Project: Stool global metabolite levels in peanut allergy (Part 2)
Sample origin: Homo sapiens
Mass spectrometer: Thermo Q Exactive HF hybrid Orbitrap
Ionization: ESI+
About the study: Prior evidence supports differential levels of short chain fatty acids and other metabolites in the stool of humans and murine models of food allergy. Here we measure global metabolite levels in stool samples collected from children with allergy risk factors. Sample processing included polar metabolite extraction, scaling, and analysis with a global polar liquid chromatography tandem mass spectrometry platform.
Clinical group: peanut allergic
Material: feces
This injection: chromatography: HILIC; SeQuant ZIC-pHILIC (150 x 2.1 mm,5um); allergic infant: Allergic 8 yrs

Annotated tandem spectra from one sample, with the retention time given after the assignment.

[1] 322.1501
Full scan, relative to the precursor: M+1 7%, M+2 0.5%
- 55.0551 (int. 0.12) <C4H7+>
- 83.0498 (int. 0.04)
- 101.0603 (int. 0.06) <C5H9O2+>
- 160.0973 (int. 0.03)
- 172.0965 (int. 0.03)
- 184.0969 (int. 0.03)
- 276.1437 (int. 0.05) <C12H22NO6+>
- 286.1286 (int. 0.12) <C13H20NO6+>
- 304.1391 (int. 0.98) <C13H22NO7+>
- 322.1495 (int. 1.00) <precursor>
Result: Ion C13H24NO8+, likely [M+H]+ of C13H23NO8; structure open. Estimated probability 0.72. Elutes at 10.20 min.

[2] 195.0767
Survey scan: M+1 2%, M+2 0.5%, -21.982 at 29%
- 73.0291 (int. 0.03) <C3H5O2+>
- 78.0345 (int. 0.02) <C5H4N+>
- 80.0502 (int. 0.05) <C5H6N+>
- 96.0450 (int. 0.02) <C5H6NO+>
- 106.0292 (int. 0.04) <C6H4NO+>
- 123.0555 (int. 0.11) <C6H7N2O+>
- 149.0601 (int. 0.01)
- 195.0766 (int. 1.00) <precursor>
Result: Ion C9H11N2O3+, likely [M]+ of C9H11N2O3; structure open. Estimated probability 0.77. Elutes at 10.63 min.
Candidates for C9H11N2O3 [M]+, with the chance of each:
  3-(3-carbamoylpyridin-1-ium-1-yl)propanoic acid, NC(=O)c1ccc[n+](CCC(=O)O)c1, p=0.46
  something else, p=0.54

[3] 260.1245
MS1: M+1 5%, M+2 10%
- 84.0815 (int. 0.14) <C5H10N+>
- 86.0606 (int. 0.06) <C4H8NO+>
- 87.0447 (int. 0.06) <C4H7O2+>
- 129.1023 (int. 0.07) <C6H13N2O+>
- 130.0865 (int. 0.06) <C6H12NO2+>
- 132.0767 (int. 0.03) <C4H10N3O2+>
- 146.0922 (int. 0.03) <C5H12N3O2+>
- 147.1129 (int. 0.10) <C6H15N2O2+>
- 242.1127 (int. 0.05) <C10H16N3O4+>
- 260.1237 (int. 1.00) <precursor>
Result: Ion C10H18N3O5+, likely [M+H]+ of C10H17N3O5; structure open. Estimated probability 0.70. Elutes at 10.63 min.

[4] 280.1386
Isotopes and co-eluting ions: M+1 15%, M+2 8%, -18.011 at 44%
- 55.0551 (int. 0.12) <C4H7+>
- 84.0815 (int. 0.03) <C5H10N+>
- 85.0290 (int. 0.03) <C4H5O2+>
- 101.0601 (int. 0.07) <C5H9O2+>
- 130.0870 (int. 0.03) <C6H12NO2+>
- 156.1019 (int. 0.04) <C8H14NO2+>
- 234.1340 (int. 0.13) <C10H20NO5+>
- 244.1189 (int. 0.06) <C11H18NO5+>
- 262.1289 (int. 0.20) <C11H20NO6+>
- 280.1410 (int. 1.00) <precursor>
Result: Ion C11H22NO7+, likely [M+H]+ of C11H21NO7; structure open. Estimated probability 0.96. Elutes at 10.75 min.

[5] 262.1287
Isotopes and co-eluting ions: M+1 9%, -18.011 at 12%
- 55.0551 (int. 0.10) <C4H7+>
- 59.0501 (int. 0.03)
- 83.0374 (int. 0.03)
- 86.0608 (int. 0.03)
- 101.0603 (int. 0.07) <C5H9O2+>
- 144.0659 (int. 0.04) <C6H10NO3+>
- 186.1127 (int. 0.07) <C9H16NO3+>
- 226.1076 (int. 0.05) <C11H16NO4+>
- 244.1182 (int. 1.00) <C11H18NO5+>
- 262.1285 (int. 0.44) <precursor>
Result: Ion C11H20NO6+, likely [M+H]+ of C11H19NO6; structure open. Estimated probability 0.71. Elutes at 10.09 min.

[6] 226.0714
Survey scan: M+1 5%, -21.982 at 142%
- 87.0447 (int. 0.23) <C4H7O2+>
- 101.0602 (int. 0.02)
- 108.0448 (int. 0.04)
- 112.0398 (int. 0.27) <C5H6NO2+>
- 126.0550 (int. 0.04) <C6H8NO2+>
- 140.0343 (int. 1.00) <C6H6NO3+>
- 164.0819 (int. 0.04)
- 180.0773 (int. 0.02)
- 209.0929 (int. 0.03)
- 226.0709 (int. 0.18) <precursor>
Result: Ion C10H12NO5+, likely [M+H]+ of C10H11NO5; structure open. Likely class: Pyridines and derivatives. Estimated probability 0.97. Elutes at 10.97 min.
Candidates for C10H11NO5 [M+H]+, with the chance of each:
  O=C(O)CCCOC(=O)c1cccnc1O (in silico), p=0.14
  something else, p=0.86

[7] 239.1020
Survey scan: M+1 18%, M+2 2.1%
- 81.0579 (int. 0.04)
- 93.0581 (int. 0.05) <C6H7N+•>
- 108.0687 (int. 0.06) <C6H8N2+•>
- 109.0763 (int. 0.05) <C6H9N2+>
- 125.0476 (int. 0.03) <C6H7NO2+•>
- 147.0919 (int. 0.06) <C9H11N2+>
- 162.0220 (int. 0.03)
- 175.0862 (int. 0.03) <C10H11N2O+>
- 221.0924 (int. 0.03) <C11H13N2O3+>
- 239.1028 (int. 1.00) <precursor>
Result: Ion C11H15N2O4+, likely [M+H]+ of C11H14N2O4; structure open. Estimated probability 0.95. Elutes at 8.97 min.

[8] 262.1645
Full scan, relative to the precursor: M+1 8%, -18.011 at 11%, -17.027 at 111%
- 79.0550 (int. 0.12) <C6H7+>
- 93.0705 (int. 0.11) <C7H9+>
- 119.0858 (int. 0.06) <C9H11+>
- 121.1015 (int. 0.69) <C9H13+>
- 163.1124 (int. 0.11) <C11H15O+>
- 181.1225 (int. 0.25) <C11H17O2+>
- 191.1068 (int. 0.26) <C12H15O2+>
- 209.1173 (int. 0.24) <C12H17O3+>
- 227.1279 (int. 1.00) <C12H19O4+>
- 245.1387 (int. 0.06) <C12H21O5+>
Result: Ion C12H24NO5+, likely [M+NH4]+ of C12H20O5; structure open. Estimated probability 0.98. Elutes at 9.60 min.

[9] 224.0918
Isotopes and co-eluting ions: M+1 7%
- 55.0551 (int. 0.34) <C4H7+>
- 59.0500 (int. 0.08) <C3H7O+>
- 80.0502 (int. 0.03) <C5H6N+>
- 83.0497 (int. 0.09) <C5H7O+>
- 96.0449 (int. 0.03) <C5H6NO+>
- 101.0602 (int. 0.49) <C5H9O2+>
- 124.0395 (int. 0.55) <C6H6NO2+>
- 124.0761 (int. 0.02)
- 162.0554 (int. 0.03) <C9H8NO2+>
- 224.0917 (int. 1.00) <precursor>
Result: Ion formula C11H14NO4+; adduct and structure open. Estimated probability 1.00. Elutes at 9.39 min.

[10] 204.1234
- 87.0447 (int. 0.16) <C4H7O2+>
- 90.0557 (int. 0.10) <C3H8NO2+>
- 100.0764 (int. 0.09) <C5H10NO+>
- 118.0866 (int. 0.07) <C5H12NO2+>
- 126.0552 (int. 0.13) <C6H8NO2+>
- 138.0551 (int. 0.26) <C7H8NO2+>
- 144.0657 (int. 0.12) <C6H10NO3+>
- 144.1018 (int. 0.17) <C7H14NO2+>
- 186.0756 (int. 0.15)
- 204.1228 (int. 1.00) <precursor>
Result: Ion formula C9H18NO4+; adduct and structure open. Likely class: Carboxylic acids and derivatives. Estimated probability 0.99. Elutes at 9.61 min.

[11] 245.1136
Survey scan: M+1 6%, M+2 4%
- 70.0658 (int. 0.06) <C4H8N+>
- 84.0814 (int. 0.06) <C5H10N+>
- 107.0608 (int. 0.11) <C6H7N2+>
- 116.0709 (int. 0.04) <C5H10NO2+>
- 121.1014 (int. 0.12) <C9H13+>
- 149.0708 (int. 0.05) <C8H9N2O+>
- 199.1441 (int. 0.04)
- 209.0919 (int. 0.04) <C10H13N2O3+>
- 227.1025 (int. 0.15) <C10H15N2O4+>
- 245.1131 (int. 1.00) <precursor>
Result: Best ion formula, uncertain: C10H17N2O5+. Estimated probability 0.53. Elutes at 9.77 min.

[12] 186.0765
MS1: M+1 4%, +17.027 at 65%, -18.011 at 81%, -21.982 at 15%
- 81.0342 (int. 0.05) <C5H5O+>
- 84.0452 (int. 0.06) <C4H6NO+>
- 96.0450 (int. 0.22) <C5H6NO+>
- 97.0292 (int. 0.06) <C5H5O2+>
- 98.0607 (int. 0.11) <C5H8NO+>
- 126.0552 (int. 0.22) <C6H8NO2+>
- 138.0551 (int. 1.00) <C7H8NO2+>
- 144.0656 (int. 0.37) <C6H10NO3+>
- 168.0646 (int. 0.19)
- 186.0738 (int. 0.21)
Result: Ion formula C8H12NO4+; adduct and structure open. Likely class: Organooxygen compounds. Estimated probability 1.00. Elutes at 9.02 min.

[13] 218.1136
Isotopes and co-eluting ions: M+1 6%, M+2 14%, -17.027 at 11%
- 55.0551 (int. 0.03) <C4H7+>
- 69.0342 (int. 0.03) <C4H5O+>
- 82.0660 (int. 0.02) <C5H8N+>
- 86.0607 (int. 0.05) <C4H8NO+>
- 87.0447 (int. 0.16) <C4H7O2+>
- 90.0556 (int. 0.11) <C3H8NO2+>
- 104.0711 (int. 0.08) <C4H10NO2+>
- 172.0966 (int. 0.02)
- 172.1330 (int. 0.02)
- 218.1133 (int. 1.00) <precursor>
Result: Best ion formula, uncertain: C8H16N3O4+. Likely class: Carboxylic acids and derivatives. Estimated probability 0.64. Elutes at 9.80 min.

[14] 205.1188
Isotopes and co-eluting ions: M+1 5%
- 68.0505 (int. 0.11) <C4H6N+>
- 82.0658 (int. 0.34) <C5H8N+>
- 88.0398 (int. 0.19) <C3H6NO2+>
- 100.0764 (int. 0.15) <C5H10NO+>
- 128.0708 (int. 0.51) <C6H10NO2+>
- 141.1021 (int. 0.40) <C7H13N2O+>
- 142.0857 (int. 0.18) <C7H12NO2+>
- 170.0811 (int. 0.14) <C8H12NO3+>
- 187.1084 (int. 1.00) <C8H15N2O3+>
- 205.1207 (int. 0.19) <precursor>
Result: Ion C8H17N2O4+, likely [M+H]+ of C8H16N2O4; structure open. Likely class: Carboxylic acids and derivatives. Estimated probability 0.96. Elutes at 10.66 min.
Candidates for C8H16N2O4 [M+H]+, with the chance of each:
  N6-Acetyl-5S-hydroxy-lysine, CC(=O)NCC(O)CCC(N)C(=O)O, p=0.33
  something else, p=0.67

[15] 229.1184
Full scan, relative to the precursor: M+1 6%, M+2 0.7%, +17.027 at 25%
- 55.0551 (int. 0.09) <C4H7+>
- 70.0659 (int. 0.03) <C4H8N+>
- 82.0659 (int. 0.04) <C5H8N+>
- 83.0611 (int. 0.10) <C4H7N2+>
- 84.0450 (int. 0.04) <C4H6NO+>
- 101.0602 (int. 0.02) <C5H9O2+>
- 165.1024 (int. 0.02) <C9H13N2O+>
- 183.1129 (int. 0.08) <C9H15N2O2+>
- 211.1076 (int. 0.03) <C10H15N2O3+>
- 229.1183 (int. 1.00) <precursor>
Result: Ion C10H17N2O4+, likely [M+H]+ of C10H16N2O4; structure open. Likely class: Carboxylic acids and derivatives. Estimated probability 0.82. Elutes at 10.15 min.

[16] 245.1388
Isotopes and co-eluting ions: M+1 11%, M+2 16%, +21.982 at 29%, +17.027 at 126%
- 67.0551 (int. 0.07) <C5H7+>
- 79.0550 (int. 0.14) <C6H7+>
- 93.0704 (int. 0.14) <C7H9+>
- 119.0857 (int. 0.07) <C9H11+>
- 121.1015 (int. 1.00) <C9H13+>
- 163.1117 (int. 0.15) <C11H15O+>
- 181.1223 (int. 0.25) <C11H17O2+>
- 191.1068 (int. 0.38) <C12H15O2+>
- 209.1174 (int. 0.18) <C12H17O3+>
- 227.1276 (int. 0.38) <C12H19O4+>
Result: Ion C12H21O5+, likely [M+H]+ of C12H20O5; structure open. Estimated probability 0.96. Elutes at 9.58 min.

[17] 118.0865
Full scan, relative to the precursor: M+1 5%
- 55.0551 (int. 0.14) <C4H7+>
- 72.0816 (int. 1.00) <C4H10N+>
- 118.0865 (int. 0.03) <precursor>
Result: Ion formula C5H12NO2+; adduct and structure open. Likely class: Carboxylic acids and derivatives. Estimated probability 1.00. Elutes at 9.26 min.

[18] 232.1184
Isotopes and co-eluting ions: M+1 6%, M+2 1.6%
- 55.0551 (int. 0.12) <C4H7+>
- 59.0500 (int. 0.03) <C3H7O+>
- 68.0504 (int. 0.07) <C4H6N+>
- 83.0498 (int. 0.03) <C5H7O+>
- 86.0606 (int. 0.06) <C4H8NO+>
- 101.0600 (int. 0.05) <C5H9O2+>
- 116.0707 (int. 0.03) <C5H10NO2+>
- 186.1125 (int. 0.33) <C9H16NO3+>
- 214.1065 (int. 0.07)
- 232.1176 (int. 1.00) <precursor>
Result: Ion formula C10H18NO5+; adduct and structure open. Likely class: Carboxylic acids and derivatives. Estimated probability 1.00. Elutes at 10.66 min.

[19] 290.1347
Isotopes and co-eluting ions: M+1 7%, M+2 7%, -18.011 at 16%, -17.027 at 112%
- 69.0343 (int. 0.02) <C4H5O+>
- 84.0815 (int. 0.01) <C5H10N+>
- 86.0606 (int. 0.04) <C4H8NO+>
- 87.0448 (int. 0.05) <C4H7O2+>
- 98.0605 (int. 0.01) <C5H8NO+>
- 114.0666 (int. 0.04) <C4H8N3O+>
- 146.0920 (int. 0.02) <C5H12N3O2+>
- 200.1033 (int. 0.06) <C8H14N3O3+>
- 272.1237 (int. 0.03) <C11H18N3O5+>
- 290.1347 (int. 1.00) <precursor>
Result: Best ion formula, uncertain: C11H20N3O6+. Estimated probability 0.53. Elutes at 10.89 min.

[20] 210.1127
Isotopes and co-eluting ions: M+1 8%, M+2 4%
- 55.0551 (int. 0.22) <C4H7+>
- 59.0500 (int. 0.05) <C3H7O+>
- 65.0394 (int. 0.04) <C5H5+>
- 83.0498 (int. 0.04) <C5H7O+>
- 87.0447 (int. 0.04) <C4H7O2+>
- 92.0500 (int. 0.05) <C6H6N+>
- 101.0602 (int. 0.24) <C5H9O2+>
- 110.0604 (int. 0.85) <C6H8NO+>
- 124.0393 (int. 0.03)
- 210.1124 (int. 1.00) <precursor>
Result: Ion formula C11H16NO3+; adduct and structure open. Estimated probability 0.99. Elutes at 9.56 min.

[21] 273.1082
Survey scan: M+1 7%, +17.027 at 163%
- 95.0609 (int. 0.13) <C5H7N2+>
- 96.0688 (int. 0.08)
- 141.0659 (int. 1.00) <C6H9N2O2+>
- 273.1042 (int. 0.16)
Result: Best ion formula, uncertain: C11H17N2O6+. Estimated probability 0.67. Elutes at 10.73 min.

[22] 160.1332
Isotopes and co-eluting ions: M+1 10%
- 55.0551 (int. 0.13) <C4H7+>
- 58.0661 (int. 0.01)
- 59.0500 (int. 0.03) <C3H7O+>
- 60.0816 (int. 0.16) <C3H10N+>
- 83.0498 (int. 0.03) <C5H7O+>
- 101.0602 (int. 0.17) <C5H9O2+>
- 160.1333 (int. 1.00) <precursor>
Result: Ion formula C8H18NO2+; adduct and structure open. Estimated probability 1.00. Elutes at 9.88 min.

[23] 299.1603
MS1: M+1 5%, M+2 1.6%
- 55.0551 (int. 0.13) <C4H7+>
- 59.0500 (int. 0.03) <C3H7O+>
- 83.0499 (int. 0.02) <C5H7O+>
- 101.0602 (int. 0.08) <C5H9O2+>
- 109.0764 (int. 0.09) <C6H9N2+>
- 163.0867 (int. 0.02) <C9H11N2O+>
- 182.0923 (int. 0.04)
- 199.1077 (int. 0.10) <C9H15N2O3+>
- 209.1285 (int. 0.05) <C11H17N2O2+>
- 299.1603 (int. 1.00) <precursor>
Result: C14H23N2O5+ fits the precursor and fragments; [M+H]+ of C14H22N2O5. Structure not assigned. Elutes at 11.09 min.

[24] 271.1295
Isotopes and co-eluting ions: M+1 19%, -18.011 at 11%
- 80.0503 (int. 0.05) <C5H6N+>
- 81.0706 (int. 0.07) <C6H9+>
- 85.0292 (int. 0.07) <C4H5O2+>
- 124.0759 (int. 0.14) <C7H10NO+>
- 141.1021 (int. 0.09) <C7H13N2O+>
- 179.1180 (int. 0.73) <C10H15N2O+>
- 207.1129 (int. 0.53) <C11H15N2O2+>
- 225.1234 (int. 0.47) <C11H17N2O3+>
- 253.1183 (int. 0.82) <C12H17N2O4+>
- 271.1286 (int. 1.00) <precursor>
Result: Ion C12H19N2O5+, likely [M+H]+ of C12H18N2O5; structure open. Estimated probability 0.97. Elutes at 8.82 min.

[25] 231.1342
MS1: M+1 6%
- 70.0659 (int. 0.42) <C4H8N+>
- 114.0664 (int. 0.04)
- 116.0709 (int. 1.00) <C5H10NO2+>
Result: Ion formula C10H19N2O4+; adduct and structure open. Likely class: Carboxylic acids and derivatives. Estimated probability 1.00. Elutes at 9.36 min.

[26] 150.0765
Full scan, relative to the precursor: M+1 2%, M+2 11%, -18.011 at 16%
- 56.0503 (int. 0.33) <C3H6N+>
- 61.0115 (int. 0.16)
- 72.0452 (int. 0.59) <C3H6NO+>
- 74.0608 (int. 0.21) <C3H8NO+>
- 86.0608 (int. 0.27) <C4H8NO+>
- 104.0534 (int. 0.25)
- 104.0710 (int. 0.49) <C4H10NO2+>
- 132.0656 (int. 1.00) <C5H10NO3+>
- 133.0321 (int. 0.19)
- 150.0763 (int. 0.71) <precursor>
Result: Ion C5H12NO4+, likely [M+H]+ of C5H11NO4; structure open. Estimated probability 0.89. Elutes at 10.35 min.
Candidates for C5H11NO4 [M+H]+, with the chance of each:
  3-amino-5-(hydroxymethyl)oxolane-2,4-diol, NC1C(O)OC(CO)C1O, p=0.15
  4-amino-4-deoxy-arabinopyranose, NC1COC(O)C(O)C1O, p=0.10
  3-amino-2,4,5-trihydroxypentanal, NC(C(O)C=O)C(O)CO, p=0.10
  2-amino-3,4,5-trihydroxypentanal, NC(C=O)C(O)C(O)CO, p=0.06
  5-iminopentane-1,2,3,4-tetrol, N=CC(O)C(O)C(O)CO, p=0.04
  something else, p=0.55

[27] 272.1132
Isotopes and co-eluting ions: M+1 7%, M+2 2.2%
- 87.0447 (int. 0.09) <C4H7O2+>
- 108.0448 (int. 0.04) <C6H6NO+>
- 109.0526 (int. 0.03) <C6H7NO+•>
- 122.0604 (int. 0.09) <C7H8NO+>
- 138.0550 (int. 0.03) <C7H8NO2+>
- 168.0653 (int. 0.05) <C8H10NO3+>
- 208.0966 (int. 0.04) <C11H14NO3+>
- 224.0917 (int. 0.10) <C11H14NO4+>
- 254.1019 (int. 0.10) <C12H16NO5+>
- 272.1130 (int. 1.00) <precursor>
Result: Best ion formula, uncertain: C12H18NO6+. Estimated probability 0.71. Elutes at 9.63 min.

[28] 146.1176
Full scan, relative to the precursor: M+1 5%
- 55.0551 (int. 0.22) <C4H7+>
- 59.0500 (int. 0.05) <C3H7O+>
- 83.0499 (int. 0.07) <C5H7O+>
- 84.0815 (int. 0.13) <C5H10N+>
- 101.0602 (int. 0.33) <C5H9O2+>
- 128.1072 (int. 0.13) <C7H14NO+>
- 146.1176 (int. 1.00) <precursor>
Result: Ion formula C7H16NO2+; adduct and structure open. Estimated probability 1.00. Elutes at 9.34 min.

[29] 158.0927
- 70.0659 (int. 0.36) <C4H8N+>
- 71.0692 (int. 0.07)
- 85.0766 (int. 0.01)
- 95.0611 (int. 0.01)
- 112.0873 (int. 0.24) <C5H10N3+>
- 115.0869 (int. 0.02) <C5H11N2O+>
- 116.0710 (int. 0.04) <C5H10NO2+>
- 117.0744 (int. 0.09)
- 141.0662 (int. 0.02) <C6H9N2O2+>
- 158.0926 (int. 1.00) <precursor>
Result: Ion C6H12N3O2+, likely [M+H]+ of C6H11N3O2; structure open. Likely class: Carboxylic acids and derivatives. Estimated probability 0.96. Elutes at 9.47 min.
Candidates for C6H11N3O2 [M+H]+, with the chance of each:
  2-amino-5-(cyanoamino)pentanoic acid, N#CNCCCC(N)C(=O)O, p=0.30
  NC1=NCCCC(C(=O)O)N1, p=0.23
  2-amino-2-(propyliminomethylimino)acetic acid, CCCN=CN=C(N)C(=O)O, p=0.04
  something else, p=0.43

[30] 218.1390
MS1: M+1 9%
- 55.0551 (int. 0.11) <C4H7+>
- 56.0504 (int. 0.04) <C3H6N+>
- 100.0763 (int. 0.04) <C5H10NO+>
- 101.0602 (int. 0.08) <C5H9O2+>
- 118.0865 (int. 0.05) <C5H12NO2+>
- 154.1226 (int. 0.07) <C9H16NO+>
- 172.0970 (int. 0.03) <C8H14NO3+>
- 172.1331 (int. 0.12) <C9H18NO2+>
- 200.1278 (int. 0.06) <C10H18NO3+>
- 218.1388 (int. 1.00) <precursor>
Result: Ion formula C10H20NO4+; adduct and structure open. Estimated probability 1.00. Elutes at 9.58 min.

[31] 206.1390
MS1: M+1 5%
- 55.0550 (int. 0.07) <C4H7+>
- 56.0504 (int. 0.04) <C3H6N+>
- 84.0814 (int. 0.13) <C5H10N+>
- 101.0601 (int. 0.05) <C5H9O2+>
- 112.0759 (int. 0.05) <C6H10NO+>
- 130.0867 (int. 0.05) <C6H12NO2+>
- 153.0547 (int. 0.03)
- 171.0655 (int. 0.03)
- 188.0922 (int. 0.03)
- 206.1388 (int. 1.00) <precursor>
Result: Ion formula C9H20NO4+; adduct and structure open. Estimated probability 1.00. Elutes at 10.63 min.

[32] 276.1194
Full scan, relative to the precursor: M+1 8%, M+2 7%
- 70.0659 (int. 0.02) <C4H8N+>
- 87.0558 (int. 0.03) <C3H7N2O+>
- 90.0556 (int. 0.03) <C3H8NO2+>
- 114.0666 (int. 0.08) <C4H8N3O+>
- 132.0767 (int. 0.03) <C4H10N3O2+>
- 170.0564 (int. 0.03) <C6H8N3O3+>
- 210.0875 (int. 0.03) <C9H12N3O3+>
- 240.0982 (int. 0.04) <C10H14N3O4+>
- 258.1085 (int. 0.08) <C10H16N3O5+>
- 276.1187 (int. 1.00) <precursor>
Result: Ion formula C10H18N3O6+; adduct and structure open. Estimated probability 0.97. Elutes at 10.20 min.

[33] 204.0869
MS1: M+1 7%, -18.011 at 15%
- 69.0343 (int. 0.05) <C4H5O+>
- 84.0451 (int. 0.36) <C4H6NO+>
- 96.0450 (int. 0.20) <C5H6NO+>
- 98.0606 (int. 0.10) <C5H8NO+>
- 126.0552 (int. 0.71) <C6H8NO2+>
- 138.0551 (int. 1.00) <C7H8NO2+>
- 144.0657 (int. 0.33) <C6H10NO3+>
- 168.0658 (int. 0.23) <C8H10NO3+>
- 186.0764 (int. 0.20) <C8H12NO4+>
- 204.0878 (int. 0.15) <precursor>
Result: [M+H-H2O]+, C8H15NO6, CC(O)=NC1C(O)OC(CO)C(O)C1O, N-acetylglucosamine [level 2] The spectrum does not separate it from N-Acetyl-D-Mannosamine (CC(O)=NC(C=O)C(O)C(O)C(O)CO). Compound class: Organic oxygen compounds / Organooxygen compounds. Elutes at 9.15 min.

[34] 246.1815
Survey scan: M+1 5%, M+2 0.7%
- 55.0551 (int. 0.02)
- 56.0503 (int. 0.06) <C3H6N+>
- 72.0816 (int. 0.02)
- 84.0814 (int. 1.00) <C5H10N+>
- 101.1080 (int. 0.04)
- 114.0664 (int. 0.02)
- 129.1024 (int. 0.17) <C6H13N2O+>
- 147.1128 (int. 0.11) <C6H15N2O2+>
- 229.1548 (int. 0.18) <C11H21N2O3+>
- 246.1813 (int. 0.52) <precursor>
Result: Ion C11H24N3O3+, likely [M+H]+ of C11H23N3O3; structure open. Likely class: Carboxylic acids and derivatives. Estimated probability 0.99. Elutes at 10.84 min.
Candidates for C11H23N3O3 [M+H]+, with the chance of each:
  Lysylvaline, CC(C)C(NC(=O)C(N)CCCCN)C(=O)O, p=0.30
  Valyllysine, CC(C)C(N)C(=O)NC(CCCCN)C(=O)O, p=0.05
  something else, p=0.65

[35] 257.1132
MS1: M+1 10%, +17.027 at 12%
- 95.0609 (int. 0.10) <C5H7N2+>
- 96.0689 (int. 0.06)
- 141.0659 (int. 0.18) <C6H9N2O2+>
- 141.1022 (int. 0.08) <C7H13N2O+>
- 151.0866 (int. 0.08) <C8H11N2O+>
- 167.1180 (int. 0.11) <C9H15N2O+>
- 193.0972 (int. 0.12) <C10H13N2O2+>
- 197.0921 (int. 0.07) <C9H13N2O3+>
- 211.1073 (int. 0.12) <C10H15N2O3+>
- 257.1133 (int. 1.00) <precursor>
Result: Ion C11H17N2O5+, likely [M+H]+ of C11H16N2O5; structure open. Likely class: Carboxylic acids and derivatives. Estimated probability 0.92. Elutes at 9.77 min.
